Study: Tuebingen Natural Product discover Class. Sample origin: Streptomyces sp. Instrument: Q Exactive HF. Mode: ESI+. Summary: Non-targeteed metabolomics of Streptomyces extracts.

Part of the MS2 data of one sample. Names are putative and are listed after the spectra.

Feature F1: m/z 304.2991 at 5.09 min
91.0546 999 C7H7+
304.2993 809 precursor
212.2370 419 C14H30N+
58.0658 373 C3H8N+
Feature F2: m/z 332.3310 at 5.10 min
332.3304 999 precursor
91.0546 996 C7H7+
240.2681 432 C16H34N+
58.0657 426 C3H8N+
Feature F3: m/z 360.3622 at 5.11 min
360.3618 999 precursor
91.0546 898 C7H7+
268.2996 420 C18H38N+
58.0658 393 C3H8N+
Feature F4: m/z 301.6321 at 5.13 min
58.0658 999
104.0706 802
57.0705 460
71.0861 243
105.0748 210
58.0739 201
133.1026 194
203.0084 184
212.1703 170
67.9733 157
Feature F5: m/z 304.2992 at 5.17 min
91.0546 999 C7H7+
304.2992 925 precursor
212.2370 438 C14H30N+
58.0657 381 C3H8N+
Feature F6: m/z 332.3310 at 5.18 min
91.0546 999 C7H7+
332.3305 954 precursor
240.2682 428 C16H34N+
58.0657 410 C3H8N+
Feature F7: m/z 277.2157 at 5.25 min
93.0702 999 C7H9+
91.0546 760 C7H7+
79.0547 627 C6H7+
135.1167 625 C10H15+
121.1012 619 C9H13+
107.0857 601 C8H11+
81.0703 386 C6H9+
277.2159 373 precursor
92.0579 328
95.0858 291 C7H11+
67.0548 291 C5H7+
149.1323 282 C11H17+
69.0704 188 C5H9+
133.1010 155 C10H13+
109.1013 153 C8H13+
55.0548 144 C4H7+
83.0859 118 C6H11+
105.0701 117 C8H9+
119.0855 114 C9H11+
147.1165 103 C11H15+
163.1479 78 C12H19+
161.1320 63 C12H17+
Feature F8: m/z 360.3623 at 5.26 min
360.3615 999 precursor
91.0546 975 C7H7+
268.2993 405 C18H38N+
58.0658 396 C3H8N+
Feature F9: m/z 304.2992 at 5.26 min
91.0546 999 C7H7+
304.2993 972 precursor
212.2370 443 C14H30N+
58.0658 382 C3H8N+
Feature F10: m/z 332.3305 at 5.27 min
332.3304 999 precursor
91.0546 880 C7H7+
240.2681 410 C16H34N+
58.0657 355 C3H8N+
Feature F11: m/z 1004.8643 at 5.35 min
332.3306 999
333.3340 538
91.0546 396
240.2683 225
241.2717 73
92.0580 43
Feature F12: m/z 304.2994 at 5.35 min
91.0546 999 C7H7+
304.2993 923 precursor
212.2370 432 C14H30N+
58.0658 390 C3H8N+
Feature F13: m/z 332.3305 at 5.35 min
332.3305 999 precursor
91.0546 813 C7H7+
240.2682 421 C16H34N+
58.0658 350 C3H8N+
Feature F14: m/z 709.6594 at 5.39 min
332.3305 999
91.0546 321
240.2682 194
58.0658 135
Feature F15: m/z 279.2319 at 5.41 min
81.0703 999 C6H9+
67.0548 887 C5H7+
95.0858 826 C7H11+
109.1014 322 C8H13+
123.1169 188 C9H15+
137.1323 97 C10H17+
69.0704 94 C5H9+
93.0703 88 C7H9+
107.0857 78 C8H11+
121.1012 72 C9H13+
83.0860 68 C6H11+
279.2332 68 precursor
173.1323 60
79.0547 57 C6H7+
135.1167 55 C10H15+
55.0549 54 C4H7+
149.1323 50 C11H17+
131.0854 44 C10H11+
159.1166 35
133.1012 33
119.0855 30
97.1015 28
Feature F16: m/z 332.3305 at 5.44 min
91.0546 999 C7H7+
332.3306 879 precursor
58.0658 395 C3H8N+
240.2682 371 C16H34N+
Feature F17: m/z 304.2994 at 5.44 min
91.0546 999 C7H7+
304.2993 911 precursor
212.2370 433 C14H30N+
58.0657 389 C3H8N+
Feature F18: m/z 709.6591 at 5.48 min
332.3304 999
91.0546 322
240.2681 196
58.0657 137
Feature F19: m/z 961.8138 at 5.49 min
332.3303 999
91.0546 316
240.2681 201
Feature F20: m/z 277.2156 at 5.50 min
93.0702 999 C7H9+
277.2156 504 precursor
107.0857 503 C8H11+
79.0547 482 C6H7+
81.0703 467 C6H9+
149.1323 467 C11H17+
67.0548 408 C5H7+
121.1012 398 C9H13+
95.0858 348 C7H11+
135.1167 346 C10H15+
69.0704 223 C5H9+
55.0548 220 C4H7+
91.0546 209 C7H7+
111.0805 201 C7H11O+
133.1010 198 C10H13+
83.0859 192 C6H11+
119.0856 178 C9H11+
147.1166 171 C11H15+
105.0700 168 C8H9+
109.1013 163 C8H13+
55.0185 129 C3H3O+
57.0705 121 C4H9+
Feature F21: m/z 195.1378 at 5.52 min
81.0703 999 C6H9+
93.0702 624 C7H9+
67.0548 598 C5H7+
95.0858 426 C7H11+
135.1167 414 C10H15+
79.0547 345 C6H7+
195.1376 329 precursor
81.0339 309 C5H5O+
133.1010 280 C10H13+
107.0857 264 C8H11+
91.0546 249 C7H7+
159.1166 244 C12H15+
83.0495 225 C5H7O+
149.1323 223 C11H17+
177.1271 184 C12H17O+
131.0854 163 C10H11+
117.0699 154 C9H9+
97.0650 154 C6H9O+
69.0704 149 C5H9+
121.0648 129 C8H9O+
55.0548 119 C4H7+
121.1012 107 C9H13+
Feature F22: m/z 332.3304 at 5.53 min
332.3305 999 precursor
91.0546 935 C7H7+
58.0657 401 C3H8N+
240.2682 396 C16H34N+
Feature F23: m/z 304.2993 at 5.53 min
91.0546 999 C7H7+
304.2993 839 precursor
212.2370 395 C14H30N+
58.0658 355 C3H8N+
Feature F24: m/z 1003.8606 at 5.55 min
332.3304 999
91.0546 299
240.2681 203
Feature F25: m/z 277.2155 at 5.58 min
93.0702 999 C7H9+
277.2153 868 precursor
81.0703 655 C6H9+
67.0548 625 C5H7+
79.0546 605 C6H7+
107.0857 561 C8H11+
69.0704 427 C5H9+
95.0858 416 C7H11+
121.1011 380 C9H13+
135.1167 374 C10H15+
81.0339 307 C5H5O+
105.0700 295 C8H9+
91.0545 289 C7H7+
55.0548 273 C4H7+
109.1013 264 C8H13+
133.1010 261 C10H13+
151.1115 260 C10H15O+
95.0494 258 C6H7O+
149.1323 250 C11H17+
119.0855 241 C9H11+
147.1166 233 C11H15+
161.1322 196 C12H17+

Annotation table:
F1 (304.2991): [M]+ of C21H38N: Benzododecinium, CCCCCCCCCCCC[N+](C)(C)Cc1ccccc1, or an isomer much like it. Class: Benzene and substituted derivatives.
Chance of each structure for C21H38N [M]+: Benzododecinium, CCCCCCCCCCCC[N+](C)(C)Cc1ccccc1 0.97 | not listed 0.03
F2 (332.3310): [M]+ of C23H42N: Benzyl-dimethyl-tetradecylammonium, CCCCCCCCCCCCCC[N+](C)(C)Cc1ccccc1, or an isomer much like it. Class: Benzene and substituted derivatives.
Chance of each structure for C23H42N [M]+: Benzyl-dimethyl-tetradecylammonium, CCCCCCCCCCCCCC[N+](C)(C)Cc1ccccc1 0.97 | not listed 0.03
F3 (360.3622): [M]+ of C25H46N: Cetalkonium, CCCCCCCCCCCCCCCC[N+](C)(C)Cc1ccccc1, or an isomer much like it. Class: Benzene and substituted derivatives.
Chance of each structure for C25H46N [M]+: Cetalkonium, CCCCCCCCCCCCCCCC[N+](C)(C)Cc1ccccc1 0.97 | not listed 0.03
F4 (301.6321): No confident match or formula.
F5 (304.2992): [M]+ of C21H38N: Benzododecinium, CCCCCCCCCCCC[N+](C)(C)Cc1ccccc1, or an isomer much like it. Class: Benzene and substituted derivatives.
Chance of each structure for C21H38N [M]+: Benzododecinium, CCCCCCCCCCCC[N+](C)(C)Cc1ccccc1 0.97 | not listed 0.03
F6 (332.3310): [M]+ of C23H42N: Benzyl-dimethyl-tetradecylammonium, CCCCCCCCCCCCCC[N+](C)(C)Cc1ccccc1, or an isomer much like it. Class: Benzene and substituted derivatives.
Chance of each structure for C23H42N [M]+: Benzyl-dimethyl-tetradecylammonium, CCCCCCCCCCCCCC[N+](C)(C)Cc1ccccc1 0.97 | not listed 0.03
F7 (277.2157): FA 18:3;O, C18H30O3, [M+H-H2O]+ (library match). (fatty acid)
F8 (360.3623): [M]+ of C25H46N: Cetalkonium, CCCCCCCCCCCCCCCC[N+](C)(C)Cc1ccccc1, or an isomer much like it. Class: Benzene and substituted derivatives.
Chance of each structure for C25H46N [M]+: Cetalkonium, CCCCCCCCCCCCCCCC[N+](C)(C)Cc1ccccc1 0.97 | not listed 0.03
F9 (304.2992): [M]+ of C21H38N: Benzododecinium, CCCCCCCCCCCC[N+](C)(C)Cc1ccccc1, or an isomer much like it. Class: Benzene and substituted derivatives.
Chance of each structure for C21H38N [M]+: Benzododecinium, CCCCCCCCCCCC[N+](C)(C)Cc1ccccc1 0.97 | not listed 0.03
F10 (332.3305): [M]+ of C23H42N: Benzyl-dimethyl-tetradecylammonium, CCCCCCCCCCCCCC[N+](C)(C)Cc1ccccc1, or an isomer much like it. Class: Benzene and substituted derivatives.
Chance of each structure for C23H42N [M]+: Benzyl-dimethyl-tetradecylammonium, CCCCCCCCCCCCCC[N+](C)(C)Cc1ccccc1 0.97 | not listed 0.03
F11 (1004.8643): No confident match or formula.
F12 (304.2994): [M]+ of C21H38N: Benzododecinium, CCCCCCCCCCCC[N+](C)(C)Cc1ccccc1, or an isomer much like it. Class: Benzene and substituted derivatives.
Chance of each structure for C21H38N [M]+: Benzododecinium, CCCCCCCCCCCC[N+](C)(C)Cc1ccccc1 0.97 | not listed 0.03
F13 (332.3305): [M]+ of C23H42N: Benzyl-dimethyl-tetradecylammonium, CCCCCCCCCCCCCC[N+](C)(C)Cc1ccccc1, or an isomer much like it. Class: Benzene and substituted derivatives.
Chance of each structure for C23H42N [M]+: Benzyl-dimethyl-tetradecylammonium, CCCCCCCCCCCCCC[N+](C)(C)Cc1ccccc1 0.97 | not listed 0.03
F14 (709.6594): Not annotated.
F15 (279.2319): Ion formula C18H31O2+; adduct and structure open. Class: Fatty Acyls.
F16 (332.3305): [M]+ of C23H42N: Benzyl-dimethyl-tetradecylammonium, CCCCCCCCCCCCCC[N+](C)(C)Cc1ccccc1, or an isomer much like it. Class: Benzene and substituted derivatives.
Chance of each structure for C23H42N [M]+: Benzyl-dimethyl-tetradecylammonium, CCCCCCCCCCCCCC[N+](C)(C)Cc1ccccc1 0.97 | not listed 0.03
F17 (304.2994): [M]+ of C21H38N: Benzododecinium, CCCCCCCCCCCC[N+](C)(C)Cc1ccccc1, or an isomer much like it. Class: Benzene and substituted derivatives.
Chance of each structure for C21H38N [M]+: Benzododecinium, CCCCCCCCCCCC[N+](C)(C)Cc1ccccc1 0.97 | not listed 0.03
F18 (709.6591): No confident match or formula.
F19 (961.8138): Unknown.
F20 (277.2156): Ion formula C18H29O2+; adduct and structure open.
F21 (195.1378): Ion formula C12H19O2+; adduct and structure open.
F22 (332.3304): [M]+ of C23H42N: Benzyl-dimethyl-tetradecylammonium, CCCCCCCCCCCCCC[N+](C)(C)Cc1ccccc1, or an isomer much like it. Class: Benzene and substituted derivatives.
Chance of each structure for C23H42N [M]+: Benzyl-dimethyl-tetradecylammonium, CCCCCCCCCCCCCC[N+](C)(C)Cc1ccccc1 0.97 | not listed 0.03
F23 (304.2993): [M]+ of C21H38N: Benzododecinium, CCCCCCCCCCCC[N+](C)(C)Cc1ccccc1, or an isomer much like it. Class: Benzene and substituted derivatives.
Chance of each structure for C21H38N [M]+: Benzododecinium, CCCCCCCCCCCC[N+](C)(C)Cc1ccccc1 0.97 | not listed 0.03
F24 (1003.8606): No annotation.
F25 (277.2155): Ion formula C18H29O2+; adduct and structure open.
